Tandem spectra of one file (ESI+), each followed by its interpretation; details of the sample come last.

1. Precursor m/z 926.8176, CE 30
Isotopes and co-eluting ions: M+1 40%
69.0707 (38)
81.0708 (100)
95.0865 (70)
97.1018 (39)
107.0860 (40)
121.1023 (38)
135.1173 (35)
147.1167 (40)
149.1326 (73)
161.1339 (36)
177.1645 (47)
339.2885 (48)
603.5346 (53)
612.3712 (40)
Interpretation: Ion C59H108NO6+, likely [M+NH4]+ of C59H104O6; structure open. Retention time: 47.2 min.
Peak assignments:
  69.0707 C5H9+
  81.0708 C6H9+
  95.0865 C7H11+
  97.1018 C7H13+
  107.0860 C8H11+
  121.1023 C9H13+
  135.1173 C10H15+
  147.1167 C11H15+
  149.1326 C11H17+
  161.1339 C12H17+
  177.1645 C13H21+
  603.5346 C39H71O4+

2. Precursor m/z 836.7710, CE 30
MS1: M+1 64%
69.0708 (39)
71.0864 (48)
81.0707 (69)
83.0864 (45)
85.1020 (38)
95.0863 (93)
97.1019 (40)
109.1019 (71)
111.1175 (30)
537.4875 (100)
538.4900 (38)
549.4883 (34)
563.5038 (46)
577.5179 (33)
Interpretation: triacylglycerol; TG 49:1; C52H98O6; [M+NH4]+. Sum composition; the individual chains are not resolved. Retention time: 47.3 min.
Peak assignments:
  69.0708 C5H9+
  71.0864 C5H11+
  81.0707 C6H9+
  83.0864 C6H11+
  85.1020 C6H13+
  95.0863 C7H11+
  97.1019 C7H13+
  109.1019 C8H13+
  111.1175 C8H15+
  549.4883 C35H65O4+
  563.5038 C36H67O4+

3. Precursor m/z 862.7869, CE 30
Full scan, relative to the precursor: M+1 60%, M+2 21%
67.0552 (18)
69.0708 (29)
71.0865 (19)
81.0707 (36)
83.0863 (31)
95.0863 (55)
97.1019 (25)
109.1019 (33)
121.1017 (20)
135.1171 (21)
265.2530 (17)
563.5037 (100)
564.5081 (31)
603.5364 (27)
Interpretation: Lipid: TG 51:2 (C54H100O6, [M+NH4]+). Only the total of carbons and double bonds is known. Retention time: 47.4 min.
Peak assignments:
  67.0552 C5H7+
  69.0708 C5H9+
  71.0865 C5H11+
  81.0707 C6H9+
  83.0863 C6H11+
  95.0863 C7H11+
  97.1019 C7H13+
  109.1019 C8H13+
  121.1017 C9H13+
  135.1171 C10H15+
  265.2530 C18H33O+
  563.5037 C36H67O4+
  603.5364 C39H71O4+

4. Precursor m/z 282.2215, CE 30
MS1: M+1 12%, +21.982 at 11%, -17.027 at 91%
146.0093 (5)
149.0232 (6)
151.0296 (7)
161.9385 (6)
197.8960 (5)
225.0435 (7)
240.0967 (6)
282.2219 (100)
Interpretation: Unassigned. Retention time: 47.4 min.

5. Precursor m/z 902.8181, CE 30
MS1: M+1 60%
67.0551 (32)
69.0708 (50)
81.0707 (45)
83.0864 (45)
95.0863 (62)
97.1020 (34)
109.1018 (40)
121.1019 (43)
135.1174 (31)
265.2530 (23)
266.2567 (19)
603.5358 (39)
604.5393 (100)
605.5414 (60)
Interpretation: Lipid: TG 54:3 (C57H104O6, [M+NH4]+). Only the total of carbons and double bonds is known. Retention time: 47.8 min.
Peak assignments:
  67.0551 C5H7+
  69.0708 C5H9+
  81.0707 C6H9+
  83.0864 C6H11+
  95.0863 C7H11+
  97.1020 C7H13+
  109.1018 C8H13+
  121.1019 C9H13+
  135.1174 C10H15+
  265.2530 C18H33O+
  603.5358 C39H71O4+

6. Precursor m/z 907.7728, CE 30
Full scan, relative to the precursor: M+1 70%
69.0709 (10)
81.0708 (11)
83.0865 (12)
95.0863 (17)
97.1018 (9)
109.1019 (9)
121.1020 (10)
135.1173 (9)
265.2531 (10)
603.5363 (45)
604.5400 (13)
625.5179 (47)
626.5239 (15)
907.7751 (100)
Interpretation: Tentative: TG 54:3 (C57H104O6, [M+Na]+). Retention time: 47.8 min.
Peak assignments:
  69.0709 C5H9+
  81.0708 C6H9+
  83.0865 C6H11+
  95.0863 C7H11+
  97.1018 C7H13+
  109.1019 C8H13+
  121.1020 C9H13+
  135.1173 C10H15+
  265.2531 C18H33O+
  603.5363 C39H71O4+
  625.5179 C39H70NaO4+
  907.7751 C57H104NaO6+ precursor

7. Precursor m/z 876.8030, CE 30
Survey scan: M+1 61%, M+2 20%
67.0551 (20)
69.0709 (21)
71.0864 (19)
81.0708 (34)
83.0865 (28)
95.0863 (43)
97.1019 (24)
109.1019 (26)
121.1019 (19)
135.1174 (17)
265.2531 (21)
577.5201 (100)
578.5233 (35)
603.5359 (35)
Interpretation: Lipid: TG 52:2 (C55H102O6, [M+NH4]+). Only the total of carbons and double bonds is known. Retention time: 47.9 min.
Peak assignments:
  67.0551 C5H7+
  69.0709 C5H9+
  71.0864 C5H11+
  81.0708 C6H9+
  83.0865 C6H11+
  95.0863 C7H11+
  97.1019 C7H13+
  109.1019 C8H13+
  121.1019 C9H13+
  135.1174 C10H15+
  265.2531 C18H33O+
  577.5201 C37H69O4+
  603.5359 C39H71O4+

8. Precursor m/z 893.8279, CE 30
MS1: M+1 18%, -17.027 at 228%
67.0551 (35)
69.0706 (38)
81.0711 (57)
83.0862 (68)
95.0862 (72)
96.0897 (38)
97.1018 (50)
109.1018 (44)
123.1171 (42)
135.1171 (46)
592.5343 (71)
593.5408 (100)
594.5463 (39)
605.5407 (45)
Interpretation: Composition C55H109N2O6+; not identified further. This ion alone may not settle the call. Retention time: 48.1 min.
Peak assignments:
  67.0551 C5H7+
  69.0706 C5H9+
  83.0862 C6H11+
  95.0862 C7H11+
  97.1018 C7H13+
  109.1018 C8H13+
  123.1171 C9H15+
  135.1171 C10H15+
  605.5407 C38H71NO4+•

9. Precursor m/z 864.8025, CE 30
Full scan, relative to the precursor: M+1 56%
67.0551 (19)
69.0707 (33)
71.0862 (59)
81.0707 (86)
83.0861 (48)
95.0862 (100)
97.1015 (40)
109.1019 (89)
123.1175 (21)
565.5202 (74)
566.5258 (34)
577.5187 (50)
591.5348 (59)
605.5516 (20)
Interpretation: triacylglycerol; TG 51:1; C54H102O6; [M+NH4]+. Retention time: 48.1 min.
Peak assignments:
  67.0551 C5H7+
  69.0707 C5H9+
  71.0862 C5H11+
  81.0707 C6H9+
  83.0861 C6H11+
  95.0862 C7H11+
  97.1015 C7H13+
  109.1019 C8H13+
  123.1175 C9H15+
  565.5202 C36H69O4+
  591.5348 C38H71O4+
  605.5516 C39H73O4+

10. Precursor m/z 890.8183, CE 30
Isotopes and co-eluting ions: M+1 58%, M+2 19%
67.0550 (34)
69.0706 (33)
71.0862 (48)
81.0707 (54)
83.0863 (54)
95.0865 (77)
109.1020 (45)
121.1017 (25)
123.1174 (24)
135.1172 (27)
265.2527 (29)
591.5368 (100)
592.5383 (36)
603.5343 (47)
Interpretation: [M+NH4]+ of TG 53:2, C56H104O6 (rule-based lipid annotation). Retention time: 48.3 min.
Peak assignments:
  67.0550 C5H7+
  69.0706 C5H9+
  71.0862 C5H11+
  81.0707 C6H9+
  83.0863 C6H11+
  95.0865 C7H11+
  109.1020 C8H13+
  121.1017 C9H13+
  123.1174 C9H15+
  135.1172 C10H15+
  265.2527 C18H33O+
  591.5368 C38H71O4+

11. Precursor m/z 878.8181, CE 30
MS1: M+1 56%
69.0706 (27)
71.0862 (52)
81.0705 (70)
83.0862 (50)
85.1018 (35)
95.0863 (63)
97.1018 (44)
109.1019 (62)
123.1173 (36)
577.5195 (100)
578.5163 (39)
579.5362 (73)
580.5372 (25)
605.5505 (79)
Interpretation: Composition C55H108NO6+; not identified further. Retention time: 48.5 min.
Peak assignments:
  69.0706 C5H9+
  71.0862 C5H11+
  81.0705 C6H9+
  83.0862 C6H11+
  85.1018 C6H13+
  95.0863 C7H11+
  97.1018 C7H13+
  109.1019 C8H13+
  123.1173 C9H15+
  577.5195 C37H69O4+
  578.5163 C36H68NO4+
  579.5362 C37H71O4+
  605.5505 C39H73O4+

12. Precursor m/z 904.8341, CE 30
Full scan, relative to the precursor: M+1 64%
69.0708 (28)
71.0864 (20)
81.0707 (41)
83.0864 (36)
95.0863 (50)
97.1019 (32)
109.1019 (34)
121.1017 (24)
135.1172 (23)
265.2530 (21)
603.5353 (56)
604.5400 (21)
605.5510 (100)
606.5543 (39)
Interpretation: Level 3: TG 54:2 | C57H106O6 | [M+NH4]+. Sum composition; the individual chains are not resolved. Retention time: 48.7 min.
Peak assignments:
  69.0708 C5H9+
  71.0864 C5H11+
  81.0707 C6H9+
  83.0864 C6H11+
  95.0863 C7H11+
  97.1019 C7H13+
  109.1019 C8H13+
  121.1017 C9H13+
  135.1172 C10H15+
  265.2530 C18H33O+
  603.5353 C39H71O4+
  605.5510 C39H73O4+

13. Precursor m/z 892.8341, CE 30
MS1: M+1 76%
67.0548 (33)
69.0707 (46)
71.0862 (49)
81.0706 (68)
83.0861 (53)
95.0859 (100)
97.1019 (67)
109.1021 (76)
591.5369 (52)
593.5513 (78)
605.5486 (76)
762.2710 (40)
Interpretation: triacylglycerol; TG 53:1; C56H106O6; [M+NH4]+. Sum composition; the individual chains are not resolved. Retention time: 48.8 min.
Peak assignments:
  67.0548 C5H7+
  69.0707 C5H9+
  71.0862 C5H11+
  81.0706 C6H9+
  83.0861 C6H11+
  95.0859 C7H11+
  97.1019 C7H13+
  109.1021 C8H13+
  591.5369 C38H71O4+
  593.5513 C38H73O4+

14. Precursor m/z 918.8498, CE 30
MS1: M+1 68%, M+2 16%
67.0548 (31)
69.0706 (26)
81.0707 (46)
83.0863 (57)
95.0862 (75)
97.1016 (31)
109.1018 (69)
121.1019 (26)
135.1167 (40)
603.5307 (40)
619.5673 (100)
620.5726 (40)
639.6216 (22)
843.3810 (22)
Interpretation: Ion C58H112NO6+, likely [M+NH4]+ of C58H108O6; structure open. Retention time: 48.8 min.
Peak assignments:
  67.0548 C5H7+
  69.0706 C5H9+
  81.0707 C6H9+
  83.0863 C6H11+
  95.0862 C7H11+
  97.1016 C7H13+
  109.1018 C8H13+
  121.1019 C9H13+
  135.1167 C10H15+
  619.5673 C40H75O4+

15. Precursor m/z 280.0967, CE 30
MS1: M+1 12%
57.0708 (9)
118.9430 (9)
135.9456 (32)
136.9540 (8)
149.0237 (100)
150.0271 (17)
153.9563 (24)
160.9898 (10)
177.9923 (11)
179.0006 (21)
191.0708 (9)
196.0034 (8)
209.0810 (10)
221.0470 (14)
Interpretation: Unknown. Retention time: 49.0 min.

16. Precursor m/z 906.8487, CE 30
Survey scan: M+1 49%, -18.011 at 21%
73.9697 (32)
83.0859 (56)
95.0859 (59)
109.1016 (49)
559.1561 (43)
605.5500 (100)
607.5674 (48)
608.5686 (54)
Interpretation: triacylglycerol; TG 54:1; C57H108O6; [M+NH4]+. Sum composition; the individual chains are not resolved. Retention time: 49.2 min.
Peak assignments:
  83.0859 C6H11+
  95.0859 C7H11+
  109.1016 C8H13+
  607.5674 C39H75O4+

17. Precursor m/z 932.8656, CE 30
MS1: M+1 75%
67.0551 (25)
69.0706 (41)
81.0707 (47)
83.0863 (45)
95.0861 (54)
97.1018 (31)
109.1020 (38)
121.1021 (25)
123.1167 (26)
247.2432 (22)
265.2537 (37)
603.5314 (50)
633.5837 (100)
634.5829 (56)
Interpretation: Ion C59H114NO6+, likely [M+NH4]+ of C59H110O6; structure open. Retention time: 49.4 min.
Peak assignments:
  67.0551 C5H7+
  69.0706 C5H9+
  81.0707 C6H9+
  83.0863 C6H11+
  95.0861 C7H11+
  97.1018 C7H13+
  109.1020 C8H13+
  121.1021 C9H13+
  123.1167 C9H15+
  247.2432 C18H31+
  265.2537 C18H33O+
  633.5837 C41H77O4+

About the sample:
Organism listed for the study: Reticulitermes speratus
MS platform: Q Exactive
Run details: isolate: SQMC_MT548; sex: female; organism: Reticulitermes speratus; tissue: Secondary queen midgut content
Repository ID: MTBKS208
